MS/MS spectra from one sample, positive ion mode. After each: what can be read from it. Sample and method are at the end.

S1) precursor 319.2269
**Abundant** 319.2271 [C20H31O3+ precursor],301.2165 [C20H29O2+ loss of H2O],261.1852 [C17H25O2+ loss of C3H6O],233.1538 [C15H21O2+ loss of C5H10O]
**Less abundant** 245.1542 [C16H21O2+ loss of C4H10O],155.1065 [C9H15O2+ loss of C11H16O],135.0806 [C9H11O+ loss of C11H20O2],121.1013 [C9H13+ loss of C11H18O3],109.1012 [C8H13+],107.0857 [C8H11+]
Identity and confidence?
Composition C20H31O3+; not identified further. Confidence 1.00. Elutes at 587 s.

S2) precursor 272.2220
**Abundant** 240.1959 [C14H26NO2+ loss of CH4O]
**Less abundant** 222.1852 [C14H24NO+ loss of CH6O2],195.1744 [C13H23O+ loss of C2H7NO2],194.1903 [C13H24N+ loss of C2H6O3],187.1481 [C14H19+ loss of CH11NO3],177.1638 [C13H21+ loss of C2H9NO3],135.1168 [C10H15+ loss of C5H15NO3],121.1012 [C9H13+ loss of C6H17NO3],95.0856 [C7H11+ loss of C8H19NO3],81.0701 [C6H9+ loss of C9H21NO3]
Annotation?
Composition C15H30NO3+; not identified further. Confidence 1.00. Elutes at 569 s.

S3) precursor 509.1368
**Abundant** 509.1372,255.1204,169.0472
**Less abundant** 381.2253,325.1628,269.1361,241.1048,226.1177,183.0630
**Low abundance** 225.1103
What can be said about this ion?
Not annotated. Elutes at 581 s.

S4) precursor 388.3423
**Abundant** 352.3210 [C22H42NO2+ loss of 2 H2O],335.2947 [C22H39O2+ loss of 2 H2O + NH3],228.1960 [C13H26NO2+ loss of C9H20O2],109.1013 [C8H13+],95.0856 [C7H11+],81.0701 [C6H9+]
**Less abundant** 317.2841 [C22H37O+ loss of H9NO3],123.1169 [C9H15+],97.1013 [C7H13+],83.0857 [C6H11+]
What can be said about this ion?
Composition C22H46NO4+; not identified further. Likely class: Fatty Acyls. Confidence 0.99. Elutes at 578 s.

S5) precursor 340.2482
**Abundant** 295.1909 [C17H27O4+ loss of C2H7N],277.1800 [C17H25O3+ loss of C2H9NO],137.0597 [C8H9O2+]
**Less abundant** 322.1847,305.2476,249.1848 [C16H25O2+ loss of C3H9NO2],231.1744 [C16H23O+ loss of C3H11NO3],203.1797 [C15H23+ loss of C4H11NO4],135.1169 [C10H15+],81.0701 [C6H9+]
Best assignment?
Tentative composition C19H34NO4+. Confidence 0.50. Elutes at 594 s.

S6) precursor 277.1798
**Abundant** 137.0598 [C8H9O2+ loss of C9H16O]
**Less abundant** 277.1817 [C17H25O3+ precursor],231.1744 [C16H23O+ loss of CH2O2],203.1796 [C15H23+ loss of C2H2O3],161.0962 [C11H13O+ loss of C6H12O2],147.1169 [C11H15+ loss of C6H10O3],111.0441 [C6H7O2+ loss of C11H18O],109.0649 [C7H9O+ loss of C10H16O2],89.0598,81.0701 [C6H9+ loss of C11H16O3]
Best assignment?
Composition C17H25O3+; not identified further. Confidence 1.00. Elutes at 594 s.

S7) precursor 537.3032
**Abundant** 537.3038 [C27H46NaO9+ precursor],519.2934 [C27H44NaO8+ loss of H2O]
**Less abundant** 429.2615 [C24H38NaO5+ loss of C3H8O4],321.2031 [C17H30NaO4+],303.1937 [C17H28NaO3+]
**Low abundance** 447.2719 [C24H40NaO6+ loss of C3H6O3],393.1891 [C19H30NaO7+ loss of C8H16O2],385.2708 [C23H38NaO3+ loss of C4H8O6],309.1305 [C14H22NaO6+],259.1673 [C15H24NaO2+]
Best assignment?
Likely formula C27H46O9 ([M+Na]+, ion C27H46NaO9+). Confidence 0.96. Elutes at 571 s.

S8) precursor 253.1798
**Abundant** 253.1809 [C15H25O3+ precursor],235.2057,191.1431 [C13H19O+ loss of C2H6O2],135.0804 [C9H11O+ loss of C6H14O2]
**Less abundant** 221.1538 [C14H21O2+ loss of CH4O],197.1169 [C11H17O3+ loss of C4H8],165.0912 [C10H13O2+ loss of C5H12O],133.1013 [C10H13+ loss of C5H12O3],107.0855 [C8H11+ loss of C7H14O3],95.0855 [C7H11+ loss of C8H14O3]
What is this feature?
Likely formula C15H24O3 ([M+H]+, ion C15H25O3+). Confidence 0.95. Elutes at 561 s.

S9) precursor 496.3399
**Abundant** 184.0733 [C5H15NO4P+],104.1070 [C5H14NO+]
**Less abundant** 496.3398 [C24H51NO7P+ precursor],478.3293 [C24H49NO6P+ loss of H2O],124.9998 [C2H6O4P+],86.0965 [C5H12N+]
**Low abundance** 313.2737,258.1101
What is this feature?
Fragments are those of a lysophosphatidylcholine. Mass fits LPC 16:0, C24H50NO7P, as [M+H]+. Branching and the place of the chain on the backbone are not determined. Elutes at 601 s.

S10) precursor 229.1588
**Abundant** 229.1589 [C16H21O+ precursor]
**Less abundant** 211.1262,133.0648 [C9H9O+ loss of C7H12],131.0856 [C10H11+ loss of C6H10O],123.0805 [C8H11O+ loss of C8H10],95.0856 [C7H11+ loss of C9H10O]
**Low abundance** 211.1482 [C16H19+ loss of H2O],135.0805 [C9H11O+ loss of C7H10],119.0855 [C9H11+ loss of C7H10O],105.0699 [C8H9+ loss of C8H12O]
Identity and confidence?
Composition C16H21O+; not identified further. Confidence 1.00. Elutes at 606 s.

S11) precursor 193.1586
**Abundant** 193.1589 [C13H21O+ precursor],175.1484 [C13H19+ loss of H2O],133.1012 [C10H13+ loss of C3H8O],119.0855 [C9H11+ loss of C4H10O],95.0856 [C7H11+ loss of C6H10O]
**Less abundant** 147.1171 [C11H15+ loss of C2H6O],109.1013 [C8H13+ loss of C5H8O],105.0700 [C8H9+ loss of C5H12O],93.0700 [C7H9+ loss of C6H12O],81.0701 [C6H9+ loss of C7H12O]
Which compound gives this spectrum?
Level 3: related to the [M+H-2H2O]+ ion of 12-Hydroxy lauric acid, O=C(O)CCCCCCCCCCCO, with +C (+12.0000 Da). That gives C13H21O+. The scaffold is a hypothesis. Elutes at 553 s.

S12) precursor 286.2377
**Abundant** 254.2115 [C15H28NO2+ loss of CH4O]
**Less abundant** 236.2010 [C15H26NO+ loss of CH6O2],209.1900 [C14H25O+ loss of C2H7NO2],208.2061 [C14H26N+ loss of C2H6O3],191.1794 [C14H23+ loss of C2H9NO3],135.1168 [C10H15+ loss of C6H17NO3],121.1012 [C9H13+ loss of C7H19NO3],109.1012 [C8H13+ loss of C8H19NO3],95.0856 [C7H11+ loss of C9H21NO3],81.0700 [C6H9+]
What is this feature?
Composition C16H32NO3+; not identified further. Confidence 1.00. Elutes at 590 s.

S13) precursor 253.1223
**Abundant** 253.1217 [C17H17O2+ precursor],235.1119 [C17H15O+ loss of H2O],175.0755 [C11H11O2+ loss of C6H6]
**Less abundant** 207.0808 [C15H11O+ loss of C2H6O],193.1016 [C15H13+ loss of C2H4O2],105.0336 [C7H5O+ loss of C10H12O]
**Low abundance** 220.0884,119.0855,95.0857,81.0701
Identity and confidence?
Likely formula C17H16O2 ([M+H]+, ion C17H17O2+). Confidence 0.98. Elutes at 582 s.

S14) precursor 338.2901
**Abundant** 321.2658,195.1228 [C8H19O5+ loss of C9H21N],133.0860,89.0598
**Less abundant** 303.2319,296.2001,275.1061,177.1120,171.1380 [C10H19O2+ loss of C7H21NO3],85.1013 [C6H13+]
What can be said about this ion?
Likely formula C17H36O5 ([M+NH4]+, ion C17H40NO5+). Likely class: Organooxygen compounds. Confidence 0.94. Elutes at 595 s.
Chance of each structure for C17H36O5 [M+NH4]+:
0.34 2-[2-[2-(2-nonoxyethoxy)ethoxy]ethoxy]ethanol, CCCCCCCCCOCCOCCOCCOCCO
0.06 2-[2-[2-[2-(7-methyloctoxy)ethoxy]ethoxy]ethoxy]ethanol, CC(C)CCCCCCOCCOCCOCCOCCO
0.60 something else

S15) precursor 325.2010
**Abundant** 237.1120 [C13H17O4+ loss of C5H12O],209.1171 [C12H17O3+ loss of C6H12O2]
**Less abundant** 293.1745 [C17H25O4+ loss of CH4O],269.1382 [C14H21O5+ loss of C4H8],191.1065 [C12H15O2+ loss of C6H14O3],181.0494 [C9H9O4+ loss of C9H20O],153.0545 [C8H9O3+ loss of C10H20O2]
**Low abundance** 325.2007 [C18H29O5+ precursor],219.1014,111.0439 [C6H7O2+]
Which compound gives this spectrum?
Tentative composition C18H29O5+. Confidence 0.84. Elutes at 600 s.

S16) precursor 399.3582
**Abundant** 399.3586 [C23H47N2O3+ precursor],228.1960 [C13H26NO2+ loss of C10H21NO],130.0863 [C6H12NO2+]
**Low abundance** 381.3134,336.2274,325.3214,318.2148,173.0216,116.0705,88.0758
Which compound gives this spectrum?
Likely formula C23H46N2O3 ([M+H]+, ion C23H47N2O3+). Likely class: Carboxylic acids and derivatives. Confidence 0.96. Elutes at 577 s.

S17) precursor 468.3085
**Abundant** 184.0735 [C5H15NO4P+],104.1071 [C5H14NO+]
**Less abundant** 468.3087 [C22H47NO7P+ precursor],450.2987 [C22H45NO6P+ loss of H2O],124.9999 [C2H6O4P+],86.0966 [C5H12N+]
**Low abundance** 314.2771,285.2428,109.1016,95.0856
What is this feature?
Lipid: LPC 14:0 (C22H46NO7P, [M+H]+). The spectrum gives chain length, not branching or attachment site. Elutes at 571 s.

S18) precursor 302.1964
**Abundant** 267.1589 [C15H23O4+ loss of H2O + NH3],253.1433 [C14H21O4+ loss of CH7NO],225.1483 [C13H21O3+ loss of C2H7NO2],211.1327 [C12H19O3+ loss of C3H9NO2],179.1429 [C12H19O+ loss of C3H9NO4],169.0858 [C9H13O3+ loss of C6H15NO2],167.1066 [C10H15O2+ loss of C5H13NO3]
**Less abundant** 207.1378 [C13H19O2+ loss of C2H9NO3],197.1534 [C12H21O2+ loss of C3H7NO3],111.0803 [C7H11O+ loss of C8H17NO4]
Identity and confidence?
Composition C15H28NO5+; not identified further. Confidence 1.00. Elutes at 592 s.

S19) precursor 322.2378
**Abundant** 322.2386 [C19H32NO3+ precursor],305.2115 [C19H29O3+ loss of NH3],266.1754 [C15H24NO3+ loss of C4H8]
**Less abundant** 287.2003 [C19H27O2+ loss of H2O + NH3],277.1642,220.1414,199.1701 [C12H23O2+ loss of C7H9NO],192.1469,137.0598 [C8H9O2+ loss of C11H23NO],86.0965 [C5H12N+]
What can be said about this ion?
Composition C19H32NO3+; not identified further. Confidence 0.98. Elutes at 601 s.

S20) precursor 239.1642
**Abundant** 207.1381 [C13H19O2+ loss of CH4O],139.0753 [C8H11O2+ loss of C6H12O],95.0492 [C6H7O+ loss of C8H16O2]
**Less abundant** 239.1649 [C14H23O3+ precursor],123.0803 [C8H11O+ loss of C6H12O2],111.0805 [C7H11O+ loss of C7H12O2],109.0647 [C7H9O+ loss of C7H14O2],95.0856 [C7H11+ loss of C7H12O3],85.0649 [C5H9O+ loss of C9H14O2],81.0701 [C6H9+ loss of C8H14O3]
Best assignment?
Composition C14H23O3+; not identified further. Confidence 1.00. Elutes at 590 s.

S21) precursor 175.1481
**Abundant** 175.1483 [C13H19+ precursor],133.1013 [C10H13+ loss of C3H6]
**Less abundant** 147.1170 [C11H15+ loss of C2H4],119.0857 [C9H11+ loss of C4H8],107.0855 [C8H11+ loss of C5H8],105.0700 [C8H9+ loss of C5H10],95.0855 [C7H11+ loss of C6H8],93.0700 [C7H9+ loss of C6H10],91.0543 [C7H7+ loss of C6H12],81.0701 [C6H9+ loss of C7H10]
What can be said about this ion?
Composition C13H19+; not identified further. Confidence 1.00. Elutes at 552 s.
Chance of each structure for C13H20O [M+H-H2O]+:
0.12 2,5,5-trimethyl-1,3,6,7-tetrahydronaphthalen-2-ol, CC1(O)CC=C2C(=CCCC2(C)C)C1
0.03 CC1=CC2=CC(O)CC(C)(C)C2CC1 (in silico)
0.85 something else

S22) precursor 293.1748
**Abundant** 219.1382 [C14H19O2+ loss of C3H6O2]
**Less abundant** 275.1644 [C17H23O3+ loss of H2O],177.0911 [C11H13O2+ loss of C6H12O2],151.0755 [C9H11O2+ loss of C8H14O2]
**Low abundance** 293.1748 [C17H25O4+ precursor],265.1799,123.0807,121.0650,95.0492,85.0649 [C5H9O+]
Annotation?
Composition C17H25O4+; not identified further. Confidence 1.00. Elutes at 559 s.

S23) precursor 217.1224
**Abundant** 217.1225 [C14H17O2+ precursor],97.0285 [C5H5O2+ loss of C9H12]
**Less abundant** 187.0754 [C12H11O2+ loss of C2H6],174.0676 [C11H10O2+•],173.0599 [C11H9O2+ loss of C3H8],133.1012 [C10H13+ loss of C4H4O2],123.0441 [C7H7O2+ loss of C7H10],105.0700 [C8H9+ loss of C6H8O2]
**Low abundance** 188.0831 [C12H12O2+•],91.0543 [C7H7+ loss of C7H10O2]
What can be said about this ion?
Composition C14H17O2+; not identified further. Confidence 1.00. Elutes at 574 s.

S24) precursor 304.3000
**Abundant** 304.3001 [C21H38N+ precursor],91.0543 [C7H7+]
**Less abundant** 212.2374 [C14H30N+ loss of C7H8]
**Low abundance** 167.1074
What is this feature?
Composition C21H38N+; not identified further. Likely class: Benzene and substituted derivatives. Confidence 1.00. Elutes at 586 s.

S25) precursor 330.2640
**Abundant** 295.2270 [C18H31O3+ loss of H2O + NH3],277.2165 [C18H29O2+ loss of 2 H2O + NH3],197.1537 [C12H21O2+ loss of C6H15NO2],99.0805 [C6H11O+]
**Less abundant** 271.2271 [C16H31O3+ loss of C2H5NO],215.1644 [C12H23O3+ loss of C6H13NO],161.1326 [C12H17+ loss of C6H19NO4],121.1013 [C9H13+],95.0856 [C7H11+],81.0701 [C6H9+]
Identity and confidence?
Composition C18H36NO4+; not identified further. Confidence 1.00. Elutes at 598 s.

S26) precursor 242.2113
**Abundant** 242.2116 [C14H28NO2+ precursor]
**Less abundant** 225.1850 [C14H25O2+ loss of NH3],210.1853 [C13H24NO+ loss of CH4O],175.1482 [C13H19+ loss of CH9NO2],133.1012 [C10H13+ loss of C4H15NO2],109.1012 [C8H13+ loss of C6H15NO2],95.0856 [C7H11+ loss of C7H17NO2],93.0700 [C7H9+ loss of C7H19NO2],83.0857 [C6H11+ loss of C8H17NO2],81.0701 [C6H9+ loss of C8H19NO2]
Annotation?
Composition C14H28NO2+; not identified further. Confidence 1.00. Elutes at 551 s.

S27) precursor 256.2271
**Abundant** 256.2271 [C15H30NO2+ precursor],221.1902 [C15H25O+ loss of H2O + NH3],203.1797 [C15H23+ loss of 2 H2O + NH3],123.1169 [C9H15+ loss of C6H15NO2],121.1013 [C9H13+ loss of C6H17NO2],109.1013 [C8H13+ loss of C7H17NO2],97.1013 [C7H13+ loss of C8H17NO2],95.0856 [C7H11+ loss of C8H19NO2],83.0857 [C6H11+ loss of C9H19NO2],81.0701 [C6H9+ loss of C9H21NO2]
Identity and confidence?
Composition C15H30NO2+; not identified further. Confidence 0.99. Elutes at 601 s.

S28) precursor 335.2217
**Abundant** 261.1851 [C17H25O2+ loss of C3H6O2]
**Less abundant** 185.1537 [C11H21O2+ loss of C9H10O2],165.0911 [C10H13O2+ loss of C10H18O2],109.0648 [C7H9O+]
**Low abundance** 335.2202 [C20H31O4+ precursor],317.2109 [C20H29O3+ loss of H2O],201.0909,149.0597,137.0962 [C9H13O+ loss of C11H18O3],135.0804
What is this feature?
Likely formula C20H30O4 ([M+H]+, ion C20H31O4+). Confidence 0.82. Elutes at 573 s.

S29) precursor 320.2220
**Abundant** 219.1382 [C14H19O2+ loss of C5H11NO]
**Less abundant** 320.2231 [C19H30NO3+ precursor],303.1948 [C19H27O3+ loss of NH3],236.1647 [C14H22NO2+ loss of C5H8O],205.1226 [C13H17O2+ loss of C6H13NO],201.1276 [C14H17O+ loss of C5H13NO2],183.1171,107.0493 [C7H7O+],95.0493 [C6H7O+]
**Low abundance** 159.1169
What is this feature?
Composition C19H30NO3+; not identified further. Confidence 0.99. Elutes at 563 s.

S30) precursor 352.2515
**Abundant** 334.2412 [C17H36NO3S+ loss of H2O],185.1537 [C11H21O2+ loss of C6H17NO2S],124.0063 [C2H6NO3S+],95.0856 [C7H11+],81.0701 [C6H9+]
**Less abundant** 352.2514 [C17H38NO4S+ precursor],317.2113,252.2685 [C17H34N+ loss of H4O4S],123.1168 [C9H15+],109.1012 [C8H13+]
Identity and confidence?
Composition C17H38NO4S+; not identified further. Likely class: Organic sulfonic acids and derivatives. Confidence 1.00. Elutes at 575 s.

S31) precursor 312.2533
**Abundant** 215.1644 [C12H23O3+ loss of C6H11N],214.1803 [C12H24NO2+ loss of C6H10O],99.0805 [C6H11O+]
**Less abundant** 312.2513 [C18H34NO3+ precursor],277.2162 [C18H29O2+ loss of H2O + NH3],197.1536 [C12H21O2+ loss of C6H13NO],161.1326 [C12H17+ loss of C6H17NO3],151.1482 [C11H19+ loss of C7H15NO3],95.0856 [C7H11+],81.0701 [C6H9+]
Identity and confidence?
Composition C18H34NO3+; not identified further. Confidence 0.99. Elutes at 565 s.

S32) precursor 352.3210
**Abundant** 335.2945 [C22H39O2+ loss of NH3],109.1012 [C8H13+],95.0856 [C7H11+],81.0701 [C6H9+]
**Less abundant** 352.3219 [C22H42NO2+ precursor],317.2839 [C22H37O+ loss of H2O + NH3],171.1380 [C10H19O2+ loss of C12H23N],123.1168 [C9H15+],121.1012 [C9H13+],83.0857 [C6H11+]
Annotation?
Composition C22H42NO2+; not identified further. Confidence 1.00. Elutes at 582 s.

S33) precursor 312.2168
**Abundant** 267.1590 [C15H23O4+ loss of C2H7N],249.1486 [C15H21O3+ loss of C2H9NO],137.0598 [C8H9O2+ loss of C9H21NO2]
**Less abundant** 281.0342,245.0133,238.1155,221.1173,220.1416,210.1205,161.0965 [C11H13O+ loss of C6H17NO3]
What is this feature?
Likely formula C17H26O4 ([M+NH4]+, ion C17H30NO4+). Confidence 0.92. Elutes at 553 s.

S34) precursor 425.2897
**Abundant** 155.0703 [C8H11O3+],109.1013 [C8H13+],95.0492 [C6H7O+]
**Less abundant** 193.1585 [C13H21O+],159.1169 [C12H15+],109.0650 [C7H9O+],107.0856 [C8H11+],95.0855 [C7H11+],93.0699 [C7H9+],81.0701 [C6H9+]
Annotation?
Composition C24H41O6+; not identified further. Confidence 1.00. Elutes at 570 s.

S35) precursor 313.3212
**Abundant** 313.3215 [C19H41N2O+ precursor],172.1697 [C10H22NO+ loss of C9H19N],142.1591 [C9H20N+ loss of C10H21NO]
**Low abundance** 268.1624,250.1526,201.1956,184.1697,130.1592
What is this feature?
Likely formula C19H40N2O ([M+H]+, ion C19H41N2O+). Likely class: Carboxylic acids and derivatives. Confidence 1.00. Elutes at 552 s.
Chance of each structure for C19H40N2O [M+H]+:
0.10 CCCCCCCCNCCC(=O)NCCCCCCCC (in silico)
0.90 something else

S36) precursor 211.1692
**Abundant** 175.1483 [C13H19+ loss of 2 H2O],133.1013 [C10H13+ loss of C3H10O2],109.1013 [C8H13+ loss of C5H10O2],95.0856 [C7H11+ loss of C6H12O2],83.0857 [C6H11+ loss of C7H12O2],81.0701 [C6H9+ loss of C7H14O2]
**Less abundant** 193.1587 [C13H21O+ loss of H2O],119.0856,97.1013 [C7H13+ loss of C6H10O2],93.0700 [C7H9+ loss of C6H14O2]
Identity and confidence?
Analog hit: 3-hydroxylauric acid | CCCCCCCCCC(O)CC(=O)O | [M+H-H2O]+ | delta +12.0000 | +C. That gives C13H23O2+. The link is tentative. Elutes at 552 s.

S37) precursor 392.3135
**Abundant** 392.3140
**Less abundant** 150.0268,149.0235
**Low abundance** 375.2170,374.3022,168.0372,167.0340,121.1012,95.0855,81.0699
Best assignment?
Unassigned. Elutes at 583 s.

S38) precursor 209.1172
**Abundant** 209.1173 [C12H17O3+ precursor],153.0547 [C8H9O3+ loss of C4H8],149.1329,149.0963 [C10H13O+ loss of C2H4O2],135.0805 [C9H11O+ loss of C3H6O2],107.0855 [C8H11+ loss of C4H6O3]
**Less abundant** 191.1065 [C12H15O2+ loss of H2O],163.1121 [C11H15O+ loss of CH2O2],121.1010 [C9H13+ loss of C3H4O3],111.0439 [C6H7O2+ loss of C6H10O]
Best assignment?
Composition C12H17O3+; not identified further. Confidence 1.00. Elutes at 551 s.

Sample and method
Source given for the study: Ocean Environmental Samples
Mass spectrometer: Q Exactive
Study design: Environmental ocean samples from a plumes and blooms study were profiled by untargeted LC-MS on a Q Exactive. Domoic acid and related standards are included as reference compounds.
Method: Q Exactive LC-MS
Data set: 220420 PlumesBlooms EnvMetabOrbi
MassIVE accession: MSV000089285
